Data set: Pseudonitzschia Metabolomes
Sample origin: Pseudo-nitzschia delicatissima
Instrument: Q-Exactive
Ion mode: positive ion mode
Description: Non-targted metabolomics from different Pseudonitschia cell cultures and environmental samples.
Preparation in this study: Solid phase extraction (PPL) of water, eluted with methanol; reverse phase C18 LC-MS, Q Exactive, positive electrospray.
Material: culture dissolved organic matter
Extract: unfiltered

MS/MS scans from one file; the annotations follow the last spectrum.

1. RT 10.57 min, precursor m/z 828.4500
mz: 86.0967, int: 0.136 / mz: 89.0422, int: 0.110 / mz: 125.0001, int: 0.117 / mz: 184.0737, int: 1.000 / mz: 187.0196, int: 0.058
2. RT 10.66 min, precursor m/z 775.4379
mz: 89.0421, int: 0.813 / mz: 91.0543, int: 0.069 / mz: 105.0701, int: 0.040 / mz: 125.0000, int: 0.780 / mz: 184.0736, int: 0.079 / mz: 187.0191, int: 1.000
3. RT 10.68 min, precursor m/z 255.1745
mz: 79.0545, int: 0.056 (C6H7+) / mz: 91.0543, int: 0.047 (C7H7+) / mz: 93.0699, int: 0.067 (C7H9+) / mz: 105.0701, int: 0.050 (C8H9+) / mz: 107.0857, int: 0.195 (C8H11+) / mz: 109.0649, int: 0.086 (C7H9O+) / mz: 117.0700, int: 0.102 (C9H9+) / mz: 133.1015, int: 0.046 (C10H13+) / mz: 135.0806, int: 1.000 (C9H11O+) / mz: 157.1015, int: 0.043 (C12H13+ loss of C6H10O) / mz: 171.1172, int: 0.076 (C13H15+ loss of C5H8O) / mz: 173.1328, int: 0.059 (C13H17+ loss of C5H6O) / mz: 196.1249, int: 0.070 / mz: 197.1328, int: 0.080 (C15H17+ loss of C3H6O) / mz: 211.1485, int: 0.253 (C16H19+ loss of C2H4O) / mz: 213.1641, int: 0.087 (C16H21+ loss of C2H2O) / mz: 237.1640, int: 0.045 (C18H21+ loss of H2O) / mz: 255.1745, int: 0.418 (C18H23O+ (precursor))
4. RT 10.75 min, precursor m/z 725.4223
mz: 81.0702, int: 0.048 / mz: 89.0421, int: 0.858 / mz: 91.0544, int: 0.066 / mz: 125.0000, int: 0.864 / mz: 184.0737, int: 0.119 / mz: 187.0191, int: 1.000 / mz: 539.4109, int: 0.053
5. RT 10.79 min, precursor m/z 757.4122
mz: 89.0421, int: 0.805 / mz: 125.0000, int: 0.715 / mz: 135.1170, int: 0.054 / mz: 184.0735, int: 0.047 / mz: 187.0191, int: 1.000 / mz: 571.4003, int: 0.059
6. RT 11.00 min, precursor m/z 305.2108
mz: 79.0545, int: 0.608 (C6H7+) / mz: 81.0700, int: 0.377 (C6H9+) / mz: 91.0544, int: 1.000 (C7H7+) / mz: 93.0701, int: 0.641 (C7H9+) / mz: 95.0493, int: 0.112 (C6H7O+) / mz: 95.0856, int: 0.214 (C7H11+) / mz: 105.0701, int: 0.579 (C8H9+) / mz: 107.0856, int: 0.274 (C8H11+) / mz: 119.0858, int: 0.201 (C9H11+) / mz: 121.1012, int: 0.276 (C9H13+) / mz: 131.0857, int: 0.184 (C10H11+) / mz: 133.1013, int: 0.382 (C10H13+) / mz: 135.1172, int: 0.147 (C10H15+) / mz: 145.1013, int: 0.158 (C11H13+) / mz: 147.1171, int: 0.150 (C11H15+) / mz: 171.1172, int: 0.134 (C13H15+) / mz: 245.1542, int: 0.111 (C16H21O2+ loss of C3H8O) / mz: 305.2107, int: 0.908 (C19H29O3+ (precursor))
7. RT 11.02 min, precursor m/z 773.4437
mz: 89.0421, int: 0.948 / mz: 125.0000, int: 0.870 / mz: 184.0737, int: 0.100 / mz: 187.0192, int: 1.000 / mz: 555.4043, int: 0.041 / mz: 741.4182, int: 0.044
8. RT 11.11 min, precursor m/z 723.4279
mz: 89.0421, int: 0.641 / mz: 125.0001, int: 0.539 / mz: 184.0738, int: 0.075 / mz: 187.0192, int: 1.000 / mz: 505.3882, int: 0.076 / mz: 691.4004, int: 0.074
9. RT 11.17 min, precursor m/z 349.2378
mz: 93.0700, int: 0.122 (C7H9+) / mz: 95.0855, int: 0.041 (C7H11+) / mz: 97.0650, int: 0.103 (C6H9O+) / mz: 107.0858, int: 0.160 (C8H11+) / mz: 109.1017, int: 0.042 (C8H13+) / mz: 121.1014, int: 0.091 (C9H13+) / mz: 135.1170, int: 0.413 (C10H15+) / mz: 137.0961, int: 0.092 (C9H13O+) / mz: 149.0964, int: 0.119 (C10H13O+) / mz: 153.1279, int: 0.284 (C10H17O+) / mz: 163.0758, int: 1.000 (C10H11O2+) / mz: 163.1124, int: 0.084 (C11H15O+) / mz: 175.1118, int: 0.201 (C12H15O+) / mz: 231.1595, int: 0.457 (C12H23O4+) / mz: 261.1852, int: 0.712 (C17H25O2+ loss of C4H8O2) / mz: 289.2161, int: 0.139 (C19H29O2+ loss of C2H4O2) / mz: 317.2115, int: 0.942 (C20H29O3+ loss of CH4O) / mz: 349.2374, int: 0.176 (C21H33O4+ (precursor))
10. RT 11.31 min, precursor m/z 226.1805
mz: 79.0545, int: 0.198 (C6H7+) / mz: 81.0702, int: 0.792 (C6H9+) / mz: 83.0858, int: 0.150 (C6H11+) / mz: 93.0700, int: 0.336 (C7H9+) / mz: 95.0857, int: 0.705 (C7H11+) / mz: 97.0649, int: 0.121 (C6H9O+) / mz: 107.0857, int: 0.524 (C8H11+) / mz: 109.1014, int: 0.126 (C8H13+) / mz: 121.1013, int: 0.226 (C9H13+) / mz: 131.0857, int: 0.435 (C10H11+ loss of C3H13NO2) / mz: 147.1170, int: 0.187 (C11H15+ loss of C2H9NO2) / mz: 149.1328, int: 0.227 (C11H17+ loss of C2H7NO2) / mz: 163.1484, int: 0.315 (C12H19+ loss of CH5NO2) / mz: 173.1328, int: 1.000 (C13H17+ loss of 2 H2O + NH3) / mz: 180.1750, int: 0.121 (C12H22N+ loss of CH2O2) / mz: 191.1433, int: 0.270 (C13H19O+ loss of H2O + NH3) / mz: 209.1540, int: 0.270 (C13H21O2+ loss of NH3) / mz: 226.1806, int: 0.383 (C13H24NO2+ (precursor))
11. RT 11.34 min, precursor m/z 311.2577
mz: 79.0545, int: 0.069 (C6H7+) / mz: 81.0702, int: 0.374 (C6H9+) / mz: 83.0858, int: 0.282 (C6H11+) / mz: 93.0700, int: 0.126 (C7H9+) / mz: 95.0856, int: 0.283 (C7H11+) / mz: 97.1013, int: 0.187 (C7H13+) / mz: 107.0855, int: 0.140 (C8H11+) / mz: 109.1014, int: 0.090 (C8H13+) / mz: 111.0806, int: 0.040 (C7H11O+) / mz: 111.1169, int: 0.042 (C8H15+) / mz: 121.1013, int: 0.199 (C9H13+) / mz: 123.1166, int: 0.076 (C9H15+) / mz: 135.1172, int: 0.228 (C10H15+) / mz: 137.1325, int: 0.036 (C10H17+) / mz: 149.1330, int: 0.047 (C11H17+) / mz: 219.2102, int: 0.040 (C16H27+ loss of C3H8O3) / mz: 237.2214, int: 0.101 (C16H29O+ loss of C3H6O2) / mz: 311.2576, int: 1.000 (C19H35O3+ (precursor))
12. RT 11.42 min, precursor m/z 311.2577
mz: 79.0546, int: 0.055 (C6H7+) / mz: 81.0701, int: 0.237 (C6H9+) / mz: 83.0858, int: 0.289 (C6H11+) / mz: 91.0547, int: 0.050 (C7H7+) / mz: 93.0700, int: 0.131 (C7H9+) / mz: 95.0859, int: 0.225 (C7H11+) / mz: 97.0655, int: 0.040 (C6H9O+) / mz: 97.1011, int: 0.220 (C7H13+) / mz: 107.0853, int: 0.105 (C8H11+) / mz: 109.1014, int: 0.068 (C8H13+) / mz: 111.1170, int: 0.033 (C8H15+) / mz: 121.1013, int: 0.223 (C9H13+) / mz: 135.1172, int: 0.145 (C10H15+) / mz: 149.1328, int: 0.120 (C11H17+) / mz: 163.1476, int: 0.047 (C12H19+) / mz: 219.2114, int: 0.042 (C16H27+ loss of C3H8O3) / mz: 237.2206, int: 0.059 / mz: 311.2581, int: 1.000 (C19H35O3+ (precursor))
13. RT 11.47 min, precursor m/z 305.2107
mz: 79.0546, int: 0.634 (C6H7+) / mz: 81.0702, int: 0.337 (C6H9+) / mz: 91.0544, int: 1.000 (C7H7+) / mz: 93.0701, int: 0.580 (C7H9+) / mz: 95.0493, int: 0.095 (C6H7O+) / mz: 95.0857, int: 0.224 (C7H11+) / mz: 105.0701, int: 0.508 (C8H9+) / mz: 107.0856, int: 0.200 (C8H11+) / mz: 109.1016, int: 0.084 (C8H13+) / mz: 117.0702, int: 0.086 (C9H9+) / mz: 119.0858, int: 0.182 (C9H11+) / mz: 121.1014, int: 0.167 (C9H13+) / mz: 131.0859, int: 0.167 (C10H11+) / mz: 133.1014, int: 0.311 (C10H13+) / mz: 145.1015, int: 0.084 (C11H13+) / mz: 147.1169, int: 0.106 (C11H15+) / mz: 171.1176, int: 0.110 (C13H15+) / mz: 305.2110, int: 0.513 (C19H29O3+ (precursor))
14. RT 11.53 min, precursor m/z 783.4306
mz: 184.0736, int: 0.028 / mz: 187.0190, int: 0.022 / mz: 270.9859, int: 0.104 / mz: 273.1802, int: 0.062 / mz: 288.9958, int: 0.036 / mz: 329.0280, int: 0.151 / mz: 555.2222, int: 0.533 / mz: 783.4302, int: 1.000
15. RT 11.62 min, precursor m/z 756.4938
mz: 81.0702, int: 0.078 (C6H9+) / mz: 85.1014, int: 0.064 (C6H13+) / mz: 95.0855, int: 0.138 (C7H11+) / mz: 97.1015, int: 0.048 (C7H13+) / mz: 109.1014, int: 0.090 (C8H13+) / mz: 164.0090, int: 0.058 / mz: 184.0739, int: 0.129 / mz: 211.2060, int: 0.158 (C14H27O+) / mz: 285.2427, int: 1.000 (C17H33O3+) / mz: 495.4418, int: 0.368 (C31H59O4+) / mz: 511.2590, int: 0.116 (C23H43O10S+) / mz: 615.4382, int: 0.055 / mz: 654.3820, int: 0.044
16. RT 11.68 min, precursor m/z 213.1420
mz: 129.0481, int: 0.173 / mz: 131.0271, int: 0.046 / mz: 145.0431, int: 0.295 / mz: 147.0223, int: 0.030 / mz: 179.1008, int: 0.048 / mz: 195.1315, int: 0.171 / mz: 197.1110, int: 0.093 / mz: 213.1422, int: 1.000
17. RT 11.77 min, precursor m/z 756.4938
mz: 81.0702, int: 0.079 (C6H9+) / mz: 85.1016, int: 0.075 (C6H13+) / mz: 95.0857, int: 0.145 (C7H11+) / mz: 97.1014, int: 0.053 (C7H13+) / mz: 109.1014, int: 0.091 (C8H13+) / mz: 120.9664, int: 0.070 / mz: 123.1171, int: 0.051 (C9H15+) / mz: 164.0090, int: 0.067 / mz: 184.0739, int: 0.098 / mz: 211.2060, int: 0.119 (C14H27O+) / mz: 229.2164, int: 0.043 (C14H29O2+) / mz: 285.2425, int: 1.000 (C17H33O3+) / mz: 495.4412, int: 0.327 (C31H59O4+) / mz: 511.2570, int: 0.100 (C23H43O10S+)
18. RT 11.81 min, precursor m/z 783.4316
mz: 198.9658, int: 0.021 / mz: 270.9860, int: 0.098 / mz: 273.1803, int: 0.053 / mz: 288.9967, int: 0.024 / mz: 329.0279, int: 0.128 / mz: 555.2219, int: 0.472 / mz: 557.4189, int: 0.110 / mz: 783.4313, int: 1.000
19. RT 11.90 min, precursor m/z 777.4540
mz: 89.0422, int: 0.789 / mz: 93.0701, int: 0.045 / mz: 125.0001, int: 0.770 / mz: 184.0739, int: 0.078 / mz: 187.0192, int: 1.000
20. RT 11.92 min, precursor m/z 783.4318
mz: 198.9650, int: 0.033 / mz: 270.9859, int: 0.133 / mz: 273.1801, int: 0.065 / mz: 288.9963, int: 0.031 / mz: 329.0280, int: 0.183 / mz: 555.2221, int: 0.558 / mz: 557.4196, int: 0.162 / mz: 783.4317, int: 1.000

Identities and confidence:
1 (828.4500): Not annotated.
2 (775.4379): No confident match or formula.
3 (255.1745): The ion is C18H23O+.
4 (725.4223): Not annotated.
5 (757.4122): Unassigned.
6 (305.2108): The ion is C19H29O3+.
7 (773.4437): Unassigned.
8 (723.4279): No annotation.
9 (349.2378): The ion is C21H33O4+.
10 (226.1805): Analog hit: Brassylic acid | O=C(O)CCCCCCCCCCCC(=O)O | [M+H-H2O]+ | delta -0.9840 | +HN -O. (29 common, 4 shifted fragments) Ion formula C13H24NO2+. Probably O replaced by NH (such as acid to amide); the site is not known. The formula is firmer than the structure.
11 (311.2577): The ion is C19H35O3+. Class: Glycerolipids.
12 (311.2577): The ion is C19H35O3+.
13 (305.2107): The ion is C19H29O3+.
14 (783.4306): No confident match or formula.
15 (756.4938): SQDG 14:0_14:0, C37H70O12S, [M+NH4]+; sulfoquinovosyldiacylglycerol by its class-specific fragments.
16 (213.1420): Unknown.
17 (756.4938): Fragments are those of a sulfoquinovosyldiacylglycerol. Mass fits SQDG 14:0_14:0, C37H70O12S, as [M+NH4]+.
18 (783.4316): Not annotated.
19 (777.4540): No annotation.
20 (783.4318): Not annotated.
